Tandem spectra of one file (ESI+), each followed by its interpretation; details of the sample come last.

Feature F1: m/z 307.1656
+++, 40-100%: m/z 177.0546 [C10H9O3+ feruloyl acylium]
++, 10-40%: m/z 131.1179 [C6H15N2O+ (*NCCCCNC(C)=O)],145.0284 [C9H5O2+]
+, 0-10%: m/z 90.9770,114.0916 [C6H12NO+ (*CCCCNC(C)=O)],117.0341 [C8H5O+],157.0972 [C7H13N2O2+ (*C(=O)NCCCCNC(C)=O)],220.0183,253.8810,255.8808,307.1618
What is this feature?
Putatively N-(4-acetamidobutyl)-3-(4-hydroxy-3-methoxyphenyl)prop-2-enamide (C16H22N2O4, [M+H]+): COc1cc(C=CC(=O)NCCCCNC(C)=O)ccc1O. Compound class: Phenylpropanoids and polyketides / Cinnamic acids and derivatives. Eluted at 223 s.

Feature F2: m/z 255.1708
+++, 40-100%: m/z 130.1227 [C7H16NO+],168.1019 [C9H14NO2+],210.1124 [C11H16NO3+],255.1703 [C13H23N2O3+ precursor]
++, 10-40%: m/z 112.0760 [C6H10NO+],150.0913 [C9H12NO+],151.0753 [C9H11O2+],237.1597 [C13H21N2O2+]
+, 0-10%: m/z 84.0450 [C4H6NO+],97.0650 [C6H9O+],133.0650 [C9H9O+],163.0388,166.1225 [C10H16NO+],185.1284,192.1017,209.1651 [C12H21N2O+],213.9225,219.1492
Identity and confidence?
Ion C13H23N2O3+, likely [M+H]+ of C13H22N2O3; structure open. (p = 0.73). Eluted at 223 s.

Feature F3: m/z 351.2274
+++, 40-100%: m/z 315.2066 [C19H27N2O2+],333.2169 [C19H29N2O3+],351.2276 [C19H31N2O4+ precursor]
++, 10-40%: m/z 287.2111 [C18H27N2O+]
+, 0-10%: m/z 105.0702,109.0766,135.0916 [C8H11N2+],161.0709 [C9H9N2O+],162.0783,163.0865 [C9H11N2O+],165.0660,203.0826,204.0886,269.2014,271.2166 [C18H27N2+],289.2276,297.1960,328.1128
Identity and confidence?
Ion formula C19H31N2O4+; adduct and structure open. (p = 1.00). Eluted at 230 s.

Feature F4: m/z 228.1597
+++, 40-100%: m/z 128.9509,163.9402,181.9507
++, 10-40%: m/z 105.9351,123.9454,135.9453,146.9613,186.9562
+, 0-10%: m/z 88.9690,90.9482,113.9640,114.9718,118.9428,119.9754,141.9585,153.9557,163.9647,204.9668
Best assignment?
No annotation. Eluted at 222 s.

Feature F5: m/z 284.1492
+++, 40-100%: m/z 130.0652 [C9H8N+]
++, 10-40%: m/z 111.0443 [C6H7O2+]
+, 0-10%: m/z 81.0341,83.0497,95.0496,109.0287 [C6H5O2+],115.0865,125.0712,132.0808 [C9H10N+],147.0554,153.0655,159.0918,170.0600,191.0701 [C11H11O3+],192.0658,210.0756,239.1646,266.1356
Best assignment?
Formula only (level 4): C14H21NO5, [M+H]+. Eluted at 221 s.

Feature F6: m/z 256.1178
+++, 40-100%: m/z 109.0287 [C6H5O2+],111.0443 [C6H7O2+]
++, 10-40%: m/z 83.0497 [C5H7O+],95.0496 [C6H7O+],191.0702 [C11H11O3+]
+, 0-10%: m/z 81.0341,130.1226,131.1261,161.0598,221.0808 [C12H13O4+]
What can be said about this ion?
Ion formula C12H18NO5+; adduct and structure open. (p = 1.00). Eluted at 219 s.

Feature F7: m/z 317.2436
+++, 40-100%: m/z 114.0916 [C6H12NO+],198.1488 [C11H20NO2+],215.1753 [C11H23N2O2+],281.2221 [C16H29N2O2+],299.2327 [C16H31N2O3+]
++, 10-40%: m/z 96.0812 [C6H10N+],180.1383,197.1648 [C11H21N2O+],317.2446 [C16H33N2O4+ precursor]
+, 0-10%: m/z 79.0548 [C6H7+],85.0653 [C5H9O+],102.0916 [C5H12NO+],126.0914 [C7H12NO+],130.0653 [C9H8N+],131.1178 [C6H15N2O+],153.0657 [C7H9N2O2+],233.1858 [C11H25N2O3+],248.0005
Annotation?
Ion C16H33N2O4+, likely [M+H]+ of C16H32N2O4; structure open. (p = 0.98). Eluted at 222 s.

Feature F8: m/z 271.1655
+++, 40-100%: m/z 114.0916 [C6H12NO+],130.0864 [C6H12NO2+],271.1665 [C13H23N2O4+ precursor]
++, 10-40%: m/z 116.1072 [C6H14NO+],158.0813 [C7H12NO3+]
+, 0-10%: m/z 97.0653 [C6H9O+],128.0713 [C6H10NO2+],142.0870 [C7H12NO2+],168.1028 [C9H14NO2+],185.1287 [C9H17N2O2+],193.1351,211.1457,226.1515,230.0797,235.0819,235.1453,253.0976,253.1555 [C13H21N2O3+]
Best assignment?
Ion formula probably C13H23N2O4+. Class: Carboxylic acids and derivatives. (p = 0.81). Eluted at 217 s.

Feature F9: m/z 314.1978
+++, 40-100%: m/z 150.0774 [C6H8N5+],246.1348 [C12H16N5O+],314.1972 [C17H24N5O+ precursor]
+, 0-10%: m/z 121.0644,147.0557,148.0590,149.1325,150.1367,151.0752,162.0768,164.0705,208.0602,217.1324,218.1395 [C11H16N5+],258.1349,286.1998
Annotation?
Ion C17H24N5O+; neutral C17H23N5O, RDBE 9; structure open. Eluted at 221 s.

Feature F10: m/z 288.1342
+++, 40-100%: m/z 195.0765 [C9H11N2O3+]
++, 10-40%: m/z 125.0711 [C6H9N2O+],153.0658 [C7H9N2O2+],225.1485
+, 0-10%: m/z 85.0655,120.0811,137.0597,147.1170,161.1324 [C12H17+],174.0549 [C10H8NO2+],177.1267,189.1272,195.1371,207.1379,243.1589,246.1325,247.1336,288.1335 [C15H18N3O3+ precursor]
Which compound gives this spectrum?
Ion formula C15H18N3O3+; adduct and structure open. (p = 1.00). Eluted at 225 s.

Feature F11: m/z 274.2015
+++, 40-100%: m/z 116.1072,117.1105,147.1169 [C11H15+],193.1224 [C12H17O2+],211.1327 [C12H19O3+],274.2009 [C14H28NO4+ precursor]
++, 10-40%: m/z 130.0862,137.0595 [C8H9O2+],137.1075,151.0756,155.0703,165.1276 [C11H17O+],175.1119 [C12H15O+]
+, 0-10%: m/z 81.0705 [C6H9+],93.0704 [C7H9+],131.0897,133.1010 [C10H13+],233.1266
What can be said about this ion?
Ion formula C14H28NO4+; adduct and structure open. (p = 0.96). Eluted at 217 s.

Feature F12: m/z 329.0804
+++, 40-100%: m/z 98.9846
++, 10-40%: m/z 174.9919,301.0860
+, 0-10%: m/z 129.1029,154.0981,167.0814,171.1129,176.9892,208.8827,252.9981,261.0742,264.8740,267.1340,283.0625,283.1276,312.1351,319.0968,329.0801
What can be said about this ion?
Unassigned. Eluted at 218 s.

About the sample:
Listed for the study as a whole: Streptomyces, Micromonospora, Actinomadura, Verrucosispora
Mass spectrometer: Q Exactive
Study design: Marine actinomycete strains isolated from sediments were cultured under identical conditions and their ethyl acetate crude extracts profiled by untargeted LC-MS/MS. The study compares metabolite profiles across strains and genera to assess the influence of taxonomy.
This injection: extract: ethyl acetate; material: bacterial culture crude extract; strain: PTE-036; method: Q Exactive, C18, positive mode; time: 7 days; medium: medium A1
Data set: Bacterial extracts from Spur Estremadura
